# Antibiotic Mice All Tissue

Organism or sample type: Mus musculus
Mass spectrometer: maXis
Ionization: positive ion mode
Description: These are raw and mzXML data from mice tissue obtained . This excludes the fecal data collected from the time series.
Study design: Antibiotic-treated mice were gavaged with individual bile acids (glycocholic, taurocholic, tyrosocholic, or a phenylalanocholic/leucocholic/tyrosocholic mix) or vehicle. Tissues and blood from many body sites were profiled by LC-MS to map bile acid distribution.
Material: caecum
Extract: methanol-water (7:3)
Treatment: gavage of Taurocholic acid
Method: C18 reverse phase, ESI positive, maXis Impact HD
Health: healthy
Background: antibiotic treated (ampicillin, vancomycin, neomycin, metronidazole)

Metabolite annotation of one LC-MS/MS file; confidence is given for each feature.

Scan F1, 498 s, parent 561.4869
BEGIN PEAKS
245.2251 / 100 C18H29+
95.0871 / 71
263.2362 / 63 C18H31O+
147.1177 / 62 C11H15+
133.1013 / 55 C10H13+
109.1024 / 55
175.1470 / 53 C13H19+
149.1324 / 51 C11H17+
135.1160 / 43 C10H15+
97.1018 / 43 C7H13+
561.4900 / 40 C36H65O4+ precursor
161.1307 / 39
123.1182 / 39
111.1174 / 32 C8H15+
107.0861 / 30 C8H11+
179.1441 / 30
189.1633 / 29 C14H21+
119.0853 / 27 C9H11+
121.1005 / 26 C9H13+
151.1109 / 24 C10H15O+
165.1280 / 24 C11H17O+
163.1471 / 24 C12H19+
151.1491 / 22
193.1574 / 20 C13H21O+
543.4738 / 20 C36H63O3+ (loss of H2O)
137.0976 / 18
137.1345 / 18
293.2497 / 18
153.1277 / 18 C10H17O+
279.2254 / 17
105.0684 / 17 C8H9+
125.1341 / 17
179.1807 / 17
207.1711 / 17
203.1789 / 17 C15H23+
307.2598 / 16
END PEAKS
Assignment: The ion is C36H65O4+. Class: Fatty Acyls. Confidence 1.00.

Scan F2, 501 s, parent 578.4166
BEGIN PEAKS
184.0744 / 100 C12H10NO+
104.1081 / 28
185.0685 / 10 C8H11NO4+•
241.1814 / 8
463.1050 / 7
196.0628 / 7
173.1301 / 7
258.1078 / 6 C8H21NO6P+
310.1610 / 6
105.1111 / 6
136.1209 / 5
END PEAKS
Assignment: Lipid: LPC 22:1 (C30H60NO7P, [M+H]+). Double-bond position and branching are not determined.

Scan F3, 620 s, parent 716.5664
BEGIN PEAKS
264.2664 / 100 C18H34N+
252.2682 / 26 C17H34N+
265.2682 / 21
518.4917 / 17 C34H64NO2+ (loss of C6H14O7)
282.2861 / 11
272.2560 / 10 C16H34NO2+
536.5037 / 9 C34H66NO3+ (loss of C6H12O6)
506.4938 / 8 C33H64NO2+
519.4926 / 7
698.5518 / 5 C40H76NO8+ (loss of H2O)
520.4963 / 4
253.2719 / 4
537.5114 / 4
266.2830 / 3
END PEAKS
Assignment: C40H78NO9+; most likely C40H77NO9 as [M+H]+. No structure assigned. Class: Sphingolipids. Confidence 0.98.

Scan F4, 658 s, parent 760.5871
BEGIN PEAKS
184.0732 / 100 C5H15NO4P+
185.0770 / 18
758.5693 / 12
447.2772 / 12
101.0927 / 10
355.0663 / 9
175.1305 / 9
760.5931 / 7
117.0915 / 7 C6H13O2+
497.3394 / 6
215.1207 / 6
621.4373 / 6
429.0854 / 6
554.3668 / 6
448.2836 / 6 C22H43NO6P+
316.8811 / 5
240.8464 / 5
679.4529 / 5
115.0778 / 5
173.1158 / 5 C9H17O3+
273.1796 / 5
376.9466 / 5
157.1205 / 5
519.9351 / 4
END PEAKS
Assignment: PC 34:1, C42H82NO8P, [M+H]+; phosphatidylcholine by its class-specific fragments.

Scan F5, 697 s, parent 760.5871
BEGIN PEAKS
184.0725 / 100 C5H15NO4P+
175.1336 / 19 C9H19O3+
117.0936 / 16
447.2859 / 16 C23H44O6P+
679.4651 / 14
233.1727 / 11 C12H25O4+
389.2574 / 10
185.0752 / 9
737.4980 / 9
118.0870 / 8 C5H12NO2+
563.3685 / 8 C29H56O8P+ (loss of C13H27N)
216.1703 / 8
448.2954 / 7
621.4033 / 7
176.1268 / 6 C8H18NO3+
164.1139 / 6
176.0406 / 6
288.0685 / 6
680.4747 / 6
390.2496 / 6
463.7919 / 6
310.0906 / 6
554.3292 / 6
313.2094 / 6
320.2821 / 6
158.9654 / 5
505.3028 / 5
164.0149 / 5
215.1427 / 5 C15H19O+
372.8988 / 5
109.1001 / 5 C8H13+
148.9391 / 5
217.0425 / 5
END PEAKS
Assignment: phosphatidylcholine; PC 34:1; C42H82NO8P; [M+H]+.

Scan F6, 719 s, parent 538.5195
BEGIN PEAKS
264.2663 / 100 C18H34N+
282.2774 / 23 C18H36NO+
265.2737 / 19
252.2608 / 12
257.2625 / 6
270.0588 / 5
405.2318 / 5
282.9625 / 5
END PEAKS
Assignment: Fragments are those of a ceramide. Mass fits Cer 18:1;O2/16:0, C34H67NO3, as [M+H]+.

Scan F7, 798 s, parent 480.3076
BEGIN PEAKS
339.2870 / 100 C21H39O3+ (loss of C2H8NO4P)
308.2952 / 19 C20H38NO+ (loss of C3H9O6P)
340.2915 / 18
107.0867 / 18
121.1006 / 16 C9H13+
97.1017 / 14 C7H13+
135.1175 / 12 C10H15+
95.0865 / 12 C7H11+
109.0980 / 11
337.2766 / 11
309.2985 / 9
163.1481 / 7 C12H19+
265.2499 / 7
149.1325 / 7 C11H17+
81.0728 / 6
139.1138 / 6
165.1640 / 6 C12H21+
247.2449 / 6
97.0684 / 5
110.1081 / 4
137.1256 / 4
338.2781 / 4
111.1164 / 4
96.0905 / 4
191.1734 / 4
111.0829 / 3
83.0837 / 3
93.0752 / 3
END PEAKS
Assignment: [M+H]+ of LPE 18:1, C23H46NO7P (rule-based lipid annotation).
